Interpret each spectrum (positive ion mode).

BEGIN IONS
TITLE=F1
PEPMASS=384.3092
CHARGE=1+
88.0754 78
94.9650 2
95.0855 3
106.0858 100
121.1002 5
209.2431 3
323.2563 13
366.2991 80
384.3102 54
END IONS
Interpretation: Composition C22H42NO4+; not identified further. Estimated probability 0.99. RT 600 s.
Peaks: m/z 384.3102 C22H42NO4+ (precursor); m/z 366.2991 C22H40NO3+ (H2O lost); m/z 323.2563 C20H35O3+ (C2H7NO lost); m/z 121.1002 C9H13+; m/z 106.0858 C4H12NO2+; m/z 88.0754 C4H10NO+

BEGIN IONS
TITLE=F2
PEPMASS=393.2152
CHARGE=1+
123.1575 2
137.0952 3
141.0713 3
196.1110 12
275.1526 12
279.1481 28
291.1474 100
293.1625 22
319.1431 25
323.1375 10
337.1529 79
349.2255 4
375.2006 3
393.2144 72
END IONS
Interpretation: Likely formula C24H28N2O3 ([M+H]+, ion C24H29N2O3+). Estimated probability 0.90. RT 603 s.
Peaks: m/z 393.2144 C24H29N2O3+ (precursor); m/z 349.2255 C23H29N2O+ (CO2 lost); m/z 337.1529 C20H21N2O3+ (C4H8 lost); m/z 323.1375 C19H19N2O3+ (C5H10 lost); m/z 319.1431 C20H19N2O2+ (C4H10O lost); m/z 293.1625 C19H21N2O+; m/z 291.1474 C19H19N2O+; m/z 279.1481 C18H19N2O+; m/z 275.1526 C19H19N2+; m/z 196.1110 C14H14N+

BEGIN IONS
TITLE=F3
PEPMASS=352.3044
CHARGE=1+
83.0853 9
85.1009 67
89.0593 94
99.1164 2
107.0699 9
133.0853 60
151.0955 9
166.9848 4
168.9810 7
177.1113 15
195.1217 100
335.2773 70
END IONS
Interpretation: Likely formula C18H38O5 ([M+NH4]+, ion C18H42NO5+). Class: Organooxygen compounds. Estimated probability 0.99. RT 606 s.
Peaks: m/z 335.2773 C18H39O5+ (NH3 lost); m/z 195.1217 C8H19O5+; m/z 151.0955 C6H15O4+; m/z 107.0699 C4H11O3+; m/z 85.1009 C6H13+; m/z 83.0853 C6H11+
Possible structures for C18H38O5 [M+NH4]+ (probability): 2-[2-[2-(2-decoxyethoxy)ethoxy]ethoxy]ethanol, CCCCCCCCCCOCCOCCOCCOCCO 0.37; 2-[2-[2-[2-(8-methylnonoxy)ethoxy]ethoxy]ethoxy]ethanol, CC(C)CCCCCCCOCCOCCOCCOCCO 0.05; something else 0.58

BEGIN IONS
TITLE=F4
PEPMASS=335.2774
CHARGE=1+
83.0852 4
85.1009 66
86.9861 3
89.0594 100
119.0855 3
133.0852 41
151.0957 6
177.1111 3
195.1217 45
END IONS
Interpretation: Composition C18H39O5+; not identified further. Estimated probability 1.00. RT 606 s.
Peaks: m/z 195.1217 C8H19O5+; m/z 151.0957 C6H15O4+; m/z 85.1009 C6H13+; m/z 83.0852 C6H11+

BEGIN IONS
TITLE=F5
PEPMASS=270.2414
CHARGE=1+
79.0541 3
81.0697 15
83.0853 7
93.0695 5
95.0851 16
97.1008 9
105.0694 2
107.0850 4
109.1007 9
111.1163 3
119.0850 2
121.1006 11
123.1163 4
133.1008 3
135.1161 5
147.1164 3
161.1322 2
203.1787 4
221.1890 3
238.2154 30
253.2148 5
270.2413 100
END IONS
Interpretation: Composition C16H32NO2+; not identified further. Estimated probability 1.00. RT 608 s.
Peaks: m/z 270.2413 C16H32NO2+ (precursor); m/z 253.2148 C16H29O2+ (NH3 lost); m/z 238.2154 C15H28NO+ (CH4O lost); m/z 221.1890 C15H25O+ (CH7NO lost); m/z 203.1787 C15H23+ (CH9NO2 lost); m/z 147.1164 C11H15+; m/z 135.1161 C10H15+; m/z 133.1008 C10H13+; m/z 123.1163 C9H15+; m/z 121.1006 C9H13+; m/z 119.0850 C9H11+; m/z 111.1163 C8H15+; m/z 109.1007 C8H13+; m/z 107.0850 C8H11+; m/z 105.0694 C8H9+; m/z 97.1008 C7H13+; m/z 95.0851 C7H11+; m/z 93.0695 C7H9+; m/z 83.0853 C6H11+; m/z 81.0697 C6H9+; m/z 79.0541 C6H7+

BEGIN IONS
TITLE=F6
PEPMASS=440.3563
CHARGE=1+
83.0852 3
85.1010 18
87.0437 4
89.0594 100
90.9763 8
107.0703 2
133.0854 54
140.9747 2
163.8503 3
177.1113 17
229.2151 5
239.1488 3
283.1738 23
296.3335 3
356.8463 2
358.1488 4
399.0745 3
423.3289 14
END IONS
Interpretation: Likely formula C22H46O7 ([M+NH4]+, ion C22H50NO7+). Class: Organooxygen compounds. Estimated probability 0.97. RT 618 s.
Peaks: m/z 423.3289 C22H47O7+ (NH3 lost); m/z 283.1738 C12H27O7+; m/z 229.2151 C14H29O2+; m/z 177.1113 C8H17O4+; m/z 133.0854 C6H13O3+; m/z 89.0594 C4H9O2+; m/z 85.1010 C6H13+
Possible structures for C22H46O7 [M+NH4]+ (probability): CCCCCCCCCCOCCOCCOCCOCCOCCOCCO 0.45; CC(C)CCCCCCCOCCOCCOCCOCCOCCOCCO 0.06; something else 0.49

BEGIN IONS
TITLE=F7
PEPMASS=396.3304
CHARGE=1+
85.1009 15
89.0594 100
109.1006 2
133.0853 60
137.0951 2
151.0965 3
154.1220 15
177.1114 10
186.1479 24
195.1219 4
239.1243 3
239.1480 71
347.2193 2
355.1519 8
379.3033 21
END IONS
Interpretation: Composition C20H46NO6+; not identified further. Estimated probability 1.00. RT 619 s.
Peaks: m/z 379.3033 C20H43O6+ (NH3 lost); m/z 239.1480 C10H23O6+; m/z 186.1479 C10H20NO2+; m/z 177.1114 C8H17O4+; m/z 154.1220 C9H16NO+; m/z 133.0853 C6H13O3+; m/z 89.0594 C4H9O2+; m/z 85.1009 C6H13+

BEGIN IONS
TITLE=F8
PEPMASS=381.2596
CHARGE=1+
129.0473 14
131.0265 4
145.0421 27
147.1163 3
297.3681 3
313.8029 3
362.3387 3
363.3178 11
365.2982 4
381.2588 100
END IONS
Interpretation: Not annotated. RT 619 s.

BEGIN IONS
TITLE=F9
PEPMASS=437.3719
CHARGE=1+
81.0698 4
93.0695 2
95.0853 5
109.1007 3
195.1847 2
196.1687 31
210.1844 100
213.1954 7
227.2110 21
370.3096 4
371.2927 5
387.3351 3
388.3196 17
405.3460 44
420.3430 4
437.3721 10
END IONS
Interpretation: Composition C26H49N2O3+; not identified further. Estimated probability 0.97. RT 622 s.
Peaks: m/z 437.3721 C26H49N2O3+ (precursor); m/z 405.3460 C25H45N2O2+ (CH4O lost); m/z 388.3196 C25H42NO2+ (CH7NO lost); m/z 370.3096 C25H40NO+ (CH9NO2 lost); m/z 227.2110 C13H27N2O+; m/z 213.1954 C12H25N2O+; m/z 210.1844 C13H24NO+; m/z 196.1687 C12H22NO+; m/z 95.0853 C7H11+; m/z 81.0698 C6H9+

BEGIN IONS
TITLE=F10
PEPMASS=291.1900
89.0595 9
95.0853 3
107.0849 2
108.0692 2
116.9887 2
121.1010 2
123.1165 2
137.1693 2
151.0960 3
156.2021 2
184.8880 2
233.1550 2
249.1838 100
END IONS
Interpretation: Not annotated. RT 627 s.

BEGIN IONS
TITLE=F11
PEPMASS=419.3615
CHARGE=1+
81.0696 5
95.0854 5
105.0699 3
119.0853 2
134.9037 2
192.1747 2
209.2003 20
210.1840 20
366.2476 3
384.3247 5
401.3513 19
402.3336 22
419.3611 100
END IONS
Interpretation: Composition C26H47N2O2+; not identified further. Estimated probability 0.99. RT 629 s.
Peaks: m/z 419.3611 C26H47N2O2+ (precursor); m/z 402.3336 C26H44NO2+ (NH3 lost); m/z 401.3513 C26H45N2O+ (H2O lost); m/z 384.3247 C26H42NO+ (H2O + NH3 lost); m/z 210.1840 C13H24NO+; m/z 209.2003 C13H25N2+; m/z 192.1747 C13H22N+; m/z 119.0853 C9H11+; m/z 105.0699 C8H9+; m/z 95.0854 C7H11+; m/z 81.0696 C6H9+

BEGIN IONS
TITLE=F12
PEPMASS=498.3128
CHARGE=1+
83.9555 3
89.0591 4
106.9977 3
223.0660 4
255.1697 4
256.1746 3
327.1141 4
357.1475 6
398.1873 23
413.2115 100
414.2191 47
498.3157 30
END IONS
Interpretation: No confident match or formula. RT 630 s.

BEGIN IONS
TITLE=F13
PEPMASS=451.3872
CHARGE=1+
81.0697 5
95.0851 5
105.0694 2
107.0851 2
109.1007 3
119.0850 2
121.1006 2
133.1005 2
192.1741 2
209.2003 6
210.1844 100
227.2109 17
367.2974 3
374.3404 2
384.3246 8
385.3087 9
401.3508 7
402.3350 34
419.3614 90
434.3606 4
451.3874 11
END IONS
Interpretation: Composition C27H51N2O3+; not identified further. Estimated probability 0.97. RT 633 s.
Peaks: m/z 451.3874 C27H51N2O3+ (precursor); m/z 419.3614 C26H47N2O2+ (CH4O lost); m/z 402.3350 C26H44NO2+ (CH7NO lost); m/z 401.3508 C26H45N2O+ (CH6O2 lost); m/z 384.3246 C26H42NO+ (CH9NO2 lost); m/z 227.2109 C13H27N2O+; m/z 210.1844 C13H24NO+; m/z 209.2003 C13H25N2+; m/z 95.0851 C7H11+; m/z 81.0697 C6H9+

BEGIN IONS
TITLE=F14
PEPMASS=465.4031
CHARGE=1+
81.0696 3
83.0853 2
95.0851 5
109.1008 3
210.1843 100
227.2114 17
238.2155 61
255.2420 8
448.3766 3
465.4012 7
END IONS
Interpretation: Best ion formula, uncertain: C28H53N2O3+. Estimated probability 0.90. RT 635 s.
Peaks: m/z 465.4012 C28H53N2O3+ (precursor); m/z 255.2420 C15H31N2O+; m/z 238.2155 C15H28NO+; m/z 227.2114 C13H27N2O+; m/z 210.1843 C13H24NO+; m/z 95.0851 C7H11+

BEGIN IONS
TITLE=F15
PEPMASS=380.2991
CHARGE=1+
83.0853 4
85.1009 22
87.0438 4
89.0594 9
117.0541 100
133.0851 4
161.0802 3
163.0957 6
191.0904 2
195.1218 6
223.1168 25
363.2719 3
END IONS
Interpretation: Likely formula C19H38O6 ([M+NH4]+, ion C19H42NO6+). Estimated probability 0.99. RT 637 s.
Peaks: m/z 223.1168 C9H19O6+; m/z 195.1218 C8H19O5+; m/z 163.0957 C7H15O4+; m/z 133.0851 C6H13O3+; m/z 117.0541 C5H9O3+; m/z 89.0594 C4H9O2+; m/z 85.1009 C6H13+
Possible structures for C19H38O6 [M+NH4]+ (probability): methyl 2-[2-[2-(2-decoxyethoxy)ethoxy]ethoxy]acetate, CCCCCCCCCCOCCOCCOCCOCC(=O)OC 0.46; something else 0.54

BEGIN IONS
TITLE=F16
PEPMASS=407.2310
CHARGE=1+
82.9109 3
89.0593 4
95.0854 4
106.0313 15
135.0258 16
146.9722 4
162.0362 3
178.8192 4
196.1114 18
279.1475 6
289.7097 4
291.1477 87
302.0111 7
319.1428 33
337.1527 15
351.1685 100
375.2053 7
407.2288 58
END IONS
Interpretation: Likely formula C25H30N2O3 ([M+H]+, ion C25H31N2O3+). Estimated probability 0.95. RT 637 s.
Peaks: m/z 407.2288 C25H31N2O3+ (precursor); m/z 375.2053 C24H27N2O2+ (CH4O lost); m/z 351.1685 C21H23N2O3+ (C4H8 lost); m/z 337.1527 C20H21N2O3+ (C5H10 lost); m/z 319.1428 C20H19N2O2+ (C5H12O lost); m/z 291.1477 C19H19N2O+; m/z 279.1475 C18H19N2O+; m/z 196.1114 C14H14N+; m/z 95.0854 C7H11+

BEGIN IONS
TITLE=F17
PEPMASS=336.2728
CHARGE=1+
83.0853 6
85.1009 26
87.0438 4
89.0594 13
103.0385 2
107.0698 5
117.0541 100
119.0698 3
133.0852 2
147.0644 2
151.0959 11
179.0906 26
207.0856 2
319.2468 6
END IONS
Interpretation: Likely formula C17H34O5 ([M+NH4]+, ion C17H38NO5+). Estimated probability 0.98. RT 637 s.
Peaks: m/z 319.2468 C17H35O5+ (NH3 lost); m/z 179.0906 C7H15O5+; m/z 151.0959 C6H15O4+; m/z 117.0541 C5H9O3+; m/z 107.0698 C4H11O3+; m/z 87.0438 C4H7O2+; m/z 85.1009 C6H13+; m/z 83.0853 C6H11+
Possible structures for C17H34O5 [M+NH4]+ (probability): methyl 2-[2-(2-decoxyethoxy)ethoxy]acetate, CCCCCCCCCCOCCOCCOCC(=O)OC 0.22; something else 0.78

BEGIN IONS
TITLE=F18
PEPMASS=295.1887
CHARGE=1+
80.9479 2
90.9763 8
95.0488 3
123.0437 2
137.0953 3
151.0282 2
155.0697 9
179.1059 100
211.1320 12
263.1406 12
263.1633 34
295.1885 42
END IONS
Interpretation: Likely formula C17H26O4 ([M+H]+, ion C17H27O4+). Estimated probability 0.90. RT 644 s.
Peaks: m/z 295.1885 C17H27O4+ (precursor); m/z 263.1633 C16H23O3+ (CH4O lost); m/z 211.1320 C12H19O3+ (C5H8O lost); m/z 179.1059 C11H15O2+; m/z 155.0697 C8H11O3+

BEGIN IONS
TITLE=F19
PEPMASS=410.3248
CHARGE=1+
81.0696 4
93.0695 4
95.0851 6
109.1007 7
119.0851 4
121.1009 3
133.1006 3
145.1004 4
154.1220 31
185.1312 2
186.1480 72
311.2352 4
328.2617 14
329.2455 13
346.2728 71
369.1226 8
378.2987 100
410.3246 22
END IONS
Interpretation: Composition C24H44NO4+; not identified further. Estimated probability 1.00. RT 644 s.
Peaks: m/z 410.3246 C24H44NO4+ (precursor); m/z 378.2987 C23H40NO3+ (CH4O lost); m/z 346.2728 C22H36NO2+ (C2H8O2 lost); m/z 329.2455 C22H33O2+ (C2H11NO2 lost); m/z 328.2617 C22H34NO+ (C2H10O3 lost); m/z 311.2352 C22H31O+ (C2H13NO3 lost); m/z 186.1480 C10H20NO2+; m/z 154.1220 C9H16NO+; m/z 109.1007 C8H13+; m/z 95.0851 C7H11+; m/z 93.0695 C7H9+; m/z 81.0696 C6H9+

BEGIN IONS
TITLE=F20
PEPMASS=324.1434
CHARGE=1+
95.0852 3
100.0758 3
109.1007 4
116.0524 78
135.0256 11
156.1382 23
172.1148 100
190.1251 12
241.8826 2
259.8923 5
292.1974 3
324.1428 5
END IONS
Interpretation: Ion C17H26NOS2+; neutral C17H25NOS2, RDBE 6; structure open. RT 647 s.
Peaks: m/z 324.1428 C17H26NOS2+ (precursor); m/z 190.1251 C9H20NOS+; m/z 172.1148 C9H18NS+; m/z 156.1382 C9H18NO+; m/z 135.0256 C8H7S+; m/z 116.0524 C5H10NS+

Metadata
Source given for the study: environmental samples
MS platform: Q Exactive
Sample metadata: setting: Amazon rain-forest soil; material: soil dissolved organic matter; method: C18 reverse phase, positive mode, Q Exactive; extract: solid phase extraction (PPL), methanol
Data set: Soil DOM
Accession: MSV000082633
